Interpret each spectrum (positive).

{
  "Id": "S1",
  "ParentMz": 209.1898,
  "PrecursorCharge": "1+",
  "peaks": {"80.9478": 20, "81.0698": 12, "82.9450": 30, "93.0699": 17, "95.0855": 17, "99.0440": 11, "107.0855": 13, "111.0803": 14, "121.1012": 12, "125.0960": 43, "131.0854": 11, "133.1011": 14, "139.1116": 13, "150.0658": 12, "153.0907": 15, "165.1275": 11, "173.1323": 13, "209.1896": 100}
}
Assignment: Fragments: 139.1116 C9H15O+, 125.0960 C8H13O+, 111.0803 C7H11O+, 107.0855 C8H11+, 95.0855 C7H11+, 93.0699 C7H9+. Composition C14H25O+; not identified further. Confidence 0.91. Retention 647 s.

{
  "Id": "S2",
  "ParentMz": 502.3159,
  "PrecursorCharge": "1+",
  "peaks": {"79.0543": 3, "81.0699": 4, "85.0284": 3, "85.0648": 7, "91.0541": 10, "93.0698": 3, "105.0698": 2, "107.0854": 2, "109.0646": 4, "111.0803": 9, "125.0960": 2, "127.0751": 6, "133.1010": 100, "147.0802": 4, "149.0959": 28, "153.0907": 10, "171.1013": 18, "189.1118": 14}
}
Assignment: Fragment formulas: 189.1118 C9H17O4+, 171.1013 C9H15O3+, 149.0959 C10H13O+. [M+NH4]+ of C29H40O6; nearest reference C1(c2ccc(CCC)cc2)OC(C(O)CO)C2OC(c3ccc(CCC)cc3)OC(CCC)C2O1, or a close isomer. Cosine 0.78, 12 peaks. Retention 650 s.

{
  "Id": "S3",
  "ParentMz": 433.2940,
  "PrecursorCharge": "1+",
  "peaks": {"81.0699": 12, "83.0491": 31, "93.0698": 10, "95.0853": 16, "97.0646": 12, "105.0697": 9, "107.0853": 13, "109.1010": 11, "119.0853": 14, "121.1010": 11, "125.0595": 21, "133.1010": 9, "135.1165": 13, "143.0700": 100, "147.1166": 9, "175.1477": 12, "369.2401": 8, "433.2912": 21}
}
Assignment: Composition C26H41O5+; not identified further. Confidence 1.00. Retention 655 s.

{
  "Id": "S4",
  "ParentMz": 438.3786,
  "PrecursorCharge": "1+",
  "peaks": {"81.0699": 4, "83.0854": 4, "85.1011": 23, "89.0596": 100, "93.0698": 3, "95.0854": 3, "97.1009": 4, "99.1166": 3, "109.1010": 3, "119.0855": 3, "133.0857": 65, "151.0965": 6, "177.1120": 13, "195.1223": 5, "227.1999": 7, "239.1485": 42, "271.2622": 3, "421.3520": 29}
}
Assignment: Ion C23H52NO6+, likely [M+NH4]+ of C23H48O6; structure open. Confidence 0.98. Retention 657 s.
Chance of each structure for C23H48O6 [M+NH4]+: 2-[2-[2-[2-(2-tridecoxyethoxy)ethoxy]ethoxy]ethoxy]ethanol, CCCCCCCCCCCCCOCCOCCOCCOCCOCCO: 30%; something else: 70%

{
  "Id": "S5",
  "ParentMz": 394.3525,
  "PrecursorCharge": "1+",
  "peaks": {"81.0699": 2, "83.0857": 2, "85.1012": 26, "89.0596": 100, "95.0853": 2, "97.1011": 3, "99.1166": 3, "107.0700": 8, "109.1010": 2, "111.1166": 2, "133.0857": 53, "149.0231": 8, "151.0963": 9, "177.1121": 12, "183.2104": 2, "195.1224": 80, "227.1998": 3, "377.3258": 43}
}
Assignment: Ion C21H48NO5+, likely [M+NH4]+ of C21H44O5; structure open. Confidence 0.94. Retention 658 s.
Chance of each structure for C21H44O5 [M+NH4]+: 2-[2-[2-(2-tridecoxyethoxy)ethoxy]ethoxy]ethanol, CCCCCCCCCCCCCOCCOCCOCCOCCO: 13%; 2-[2-[2-(2-tridecan-7-yloxyethoxy)ethoxy]ethoxy]ethanol, CCCCCCC(CCCCCC)OCCOCCOCCOCCO: 6%; CCCCCCCCCCCC(C)OCCOCCOCCOCCO (in silico): 4%; something else: 77%

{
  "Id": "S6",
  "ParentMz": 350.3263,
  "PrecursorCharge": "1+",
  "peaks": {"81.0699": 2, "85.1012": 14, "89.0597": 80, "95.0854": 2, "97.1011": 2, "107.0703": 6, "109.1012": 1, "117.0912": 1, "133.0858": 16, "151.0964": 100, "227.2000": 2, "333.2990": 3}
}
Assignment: Fragments: 151.0964 C6H15O4+, 107.0703 C4H11O3+, 85.1012 C6H13+. Ion C19H44NO4+, likely [M+NH4]+ of C19H40O4; structure open. Confidence 0.94. Retention 664 s.
Chance of each structure for C19H40O4 [M+NH4]+: 2-[2-(2-tridecoxyethoxy)ethoxy]ethanol, CCCCCCCCCCCCCOCCOCCOCCO: 50%; 2-[2-(2-tridecan-2-yloxyethoxy)ethoxy]ethanol, CCCCCCCCCCCC(C)OCCOCCOCCO: 9%; something else: 41%

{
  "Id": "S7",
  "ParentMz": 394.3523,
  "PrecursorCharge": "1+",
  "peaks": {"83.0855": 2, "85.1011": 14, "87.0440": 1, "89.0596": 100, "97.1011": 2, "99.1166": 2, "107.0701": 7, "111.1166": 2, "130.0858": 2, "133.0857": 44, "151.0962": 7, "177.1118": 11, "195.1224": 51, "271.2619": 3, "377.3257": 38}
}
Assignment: Ion C21H48NO5+, likely [M+NH4]+ of C21H44O5; structure open. Confidence 0.95. Retention 666 s.
Chance of each structure for C21H44O5 [M+NH4]+: 2-[2-[2-(2-tridecoxyethoxy)ethoxy]ethoxy]ethanol, CCCCCCCCCCCCCOCCOCCOCCOCCO: 13%; 2-[2-[2-(2-tridecan-7-yloxyethoxy)ethoxy]ethoxy]ethanol, CCCCCCC(CCCCCC)OCCOCCOCCOCCO: 6%; CCCCCCCCCCCC(C)OCCOCCOCCOCCO (in silico): 4%; something else: 77%

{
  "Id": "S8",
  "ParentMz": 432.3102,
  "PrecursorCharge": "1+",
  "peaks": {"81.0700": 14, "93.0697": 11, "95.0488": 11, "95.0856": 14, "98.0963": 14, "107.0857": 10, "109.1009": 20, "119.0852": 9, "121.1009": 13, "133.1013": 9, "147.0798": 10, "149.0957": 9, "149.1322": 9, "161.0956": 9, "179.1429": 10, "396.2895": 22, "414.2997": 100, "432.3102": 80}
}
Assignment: Composition C26H42NO4+; not identified further. Confidence 1.00. Retention 670 s.

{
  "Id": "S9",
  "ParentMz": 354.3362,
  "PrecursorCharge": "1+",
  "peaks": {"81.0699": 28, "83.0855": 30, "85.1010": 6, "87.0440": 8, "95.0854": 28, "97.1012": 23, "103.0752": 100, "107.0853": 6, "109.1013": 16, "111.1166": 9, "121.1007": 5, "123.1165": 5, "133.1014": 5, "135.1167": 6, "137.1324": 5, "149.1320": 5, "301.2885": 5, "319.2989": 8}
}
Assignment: Composition C22H44NO2+; not identified further. Confidence 0.99. Retention 678 s.

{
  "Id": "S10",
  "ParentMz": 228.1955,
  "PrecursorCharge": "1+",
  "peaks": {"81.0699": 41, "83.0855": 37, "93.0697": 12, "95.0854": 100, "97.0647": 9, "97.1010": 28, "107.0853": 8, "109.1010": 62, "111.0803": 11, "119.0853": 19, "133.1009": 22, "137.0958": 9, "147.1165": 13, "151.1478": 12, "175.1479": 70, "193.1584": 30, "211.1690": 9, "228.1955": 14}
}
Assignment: Composition C13H26NO2+; not identified further. Confidence 1.00. Retention 681 s.

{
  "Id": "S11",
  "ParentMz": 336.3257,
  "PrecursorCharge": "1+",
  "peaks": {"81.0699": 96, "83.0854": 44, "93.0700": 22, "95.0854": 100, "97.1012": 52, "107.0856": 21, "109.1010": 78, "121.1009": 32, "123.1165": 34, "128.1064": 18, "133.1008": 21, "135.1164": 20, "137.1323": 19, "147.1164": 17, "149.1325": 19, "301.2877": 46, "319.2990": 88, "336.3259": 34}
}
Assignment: Composition C22H42NO+; not identified further. Confidence 0.99. Retention 707 s.

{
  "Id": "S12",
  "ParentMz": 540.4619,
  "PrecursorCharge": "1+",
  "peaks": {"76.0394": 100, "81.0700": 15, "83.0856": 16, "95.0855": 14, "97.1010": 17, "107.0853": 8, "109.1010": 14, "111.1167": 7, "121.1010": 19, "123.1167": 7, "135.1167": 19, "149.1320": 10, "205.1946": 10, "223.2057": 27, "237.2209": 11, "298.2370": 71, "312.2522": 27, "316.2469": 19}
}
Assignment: Fragments: 298.2370 C17H32NO3+, 223.2057 C15H27O+, 76.0394 C2H6NO2+. Composition C32H62NO5+; not identified further. Likely class: Carboxylic acids and derivatives. Confidence 1.00. Retention 708 s.

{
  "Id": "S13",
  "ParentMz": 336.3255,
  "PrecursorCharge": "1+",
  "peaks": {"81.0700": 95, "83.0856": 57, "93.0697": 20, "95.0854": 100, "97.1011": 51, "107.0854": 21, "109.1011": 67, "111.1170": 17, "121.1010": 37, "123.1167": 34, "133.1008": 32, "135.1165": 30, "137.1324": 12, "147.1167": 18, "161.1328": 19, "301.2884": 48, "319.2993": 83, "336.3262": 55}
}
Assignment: Peaks explained: 95.0854 C7H11+, 81.0700 C6H9+. Composition C22H42NO+; not identified further. Confidence 0.99. Retention 713 s.

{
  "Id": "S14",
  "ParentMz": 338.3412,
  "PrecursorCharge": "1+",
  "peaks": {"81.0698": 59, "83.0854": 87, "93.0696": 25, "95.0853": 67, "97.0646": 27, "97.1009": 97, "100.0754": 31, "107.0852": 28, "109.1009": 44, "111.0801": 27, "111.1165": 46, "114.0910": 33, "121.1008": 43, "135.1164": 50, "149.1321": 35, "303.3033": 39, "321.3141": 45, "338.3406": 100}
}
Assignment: Main product ions: 97.1009 C7H13+, 95.0853 C7H11+, 83.0854 C6H11+, 81.0698 C6H9+. Composition C22H44NO+; not identified further. May be an in-source fragment. Confidence 1.00. Retention 741 s.

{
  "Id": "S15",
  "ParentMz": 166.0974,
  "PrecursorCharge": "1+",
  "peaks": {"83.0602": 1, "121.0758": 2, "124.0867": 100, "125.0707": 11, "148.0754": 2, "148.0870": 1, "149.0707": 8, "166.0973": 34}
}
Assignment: Fragment formulas: 125.0707 C6H9N2O+, 124.0867 C6H10N3+. Ion C8H12N3O+, likely [M+H]+ of C8H11N3O; structure open. Confidence 0.84. Retention 753 s.

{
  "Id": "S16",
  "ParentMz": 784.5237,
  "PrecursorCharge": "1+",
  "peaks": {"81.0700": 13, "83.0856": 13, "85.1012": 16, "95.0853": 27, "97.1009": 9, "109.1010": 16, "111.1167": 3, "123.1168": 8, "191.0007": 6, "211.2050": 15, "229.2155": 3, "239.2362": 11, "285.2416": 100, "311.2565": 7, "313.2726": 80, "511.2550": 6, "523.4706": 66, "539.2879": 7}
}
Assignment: Peaks explained: 523.4706 C33H63O4+, 313.2726 C19H37O3+, 285.2416 C17H33O3+, 109.1010 C8H13+, 95.0853 C7H11+, 85.1012 C6H13+. Fragments are those of a sulfoquinovosyldiacylglycerol. Mass fits SQDG 14:0_16:0, C39H74O12S, as [M+NH4]+. Retention 760 s.

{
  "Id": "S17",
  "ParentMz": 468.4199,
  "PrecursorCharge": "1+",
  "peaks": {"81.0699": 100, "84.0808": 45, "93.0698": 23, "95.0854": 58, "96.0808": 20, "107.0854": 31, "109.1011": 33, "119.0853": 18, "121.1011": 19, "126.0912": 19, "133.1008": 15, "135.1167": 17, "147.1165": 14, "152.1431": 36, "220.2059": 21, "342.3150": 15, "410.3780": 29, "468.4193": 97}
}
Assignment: Ion C32H54NO+, likely [M+H]+ of C32H53NO; structure open. Confidence 0.86. Retention 767 s.

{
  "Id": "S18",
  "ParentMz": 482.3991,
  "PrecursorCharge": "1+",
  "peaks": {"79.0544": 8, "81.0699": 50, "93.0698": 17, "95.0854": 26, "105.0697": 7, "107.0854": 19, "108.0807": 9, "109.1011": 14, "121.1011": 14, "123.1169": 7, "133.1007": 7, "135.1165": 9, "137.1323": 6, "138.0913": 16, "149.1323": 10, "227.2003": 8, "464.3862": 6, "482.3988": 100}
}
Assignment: Composition C32H52NO2+; not identified further. Confidence 0.95. Retention 768 s.

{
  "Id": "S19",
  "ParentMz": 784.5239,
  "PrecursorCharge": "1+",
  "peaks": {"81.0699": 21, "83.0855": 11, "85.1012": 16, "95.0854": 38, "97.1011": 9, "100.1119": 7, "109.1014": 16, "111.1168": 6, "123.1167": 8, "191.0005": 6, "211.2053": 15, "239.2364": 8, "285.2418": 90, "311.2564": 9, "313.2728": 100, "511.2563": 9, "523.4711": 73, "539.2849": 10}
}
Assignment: Lipid: SQDG 14:0_16:0 (C39H74O12S, [M+NH4]+). The spectrum gives chain length, not branching or attachment site. Retention 768 s.

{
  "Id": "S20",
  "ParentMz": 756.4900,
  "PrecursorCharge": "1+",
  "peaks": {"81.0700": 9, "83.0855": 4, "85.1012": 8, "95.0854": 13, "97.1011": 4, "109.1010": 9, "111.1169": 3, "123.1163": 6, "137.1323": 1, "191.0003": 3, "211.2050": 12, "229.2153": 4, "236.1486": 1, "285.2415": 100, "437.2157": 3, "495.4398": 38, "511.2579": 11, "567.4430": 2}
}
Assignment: sulfoquinovosyldiacylglycerol; SQDG 14:0_14:0; C37H70O12S; [M+NH4]+. Branching and the place of the chain on the backbone are not determined. Retention 769 s.
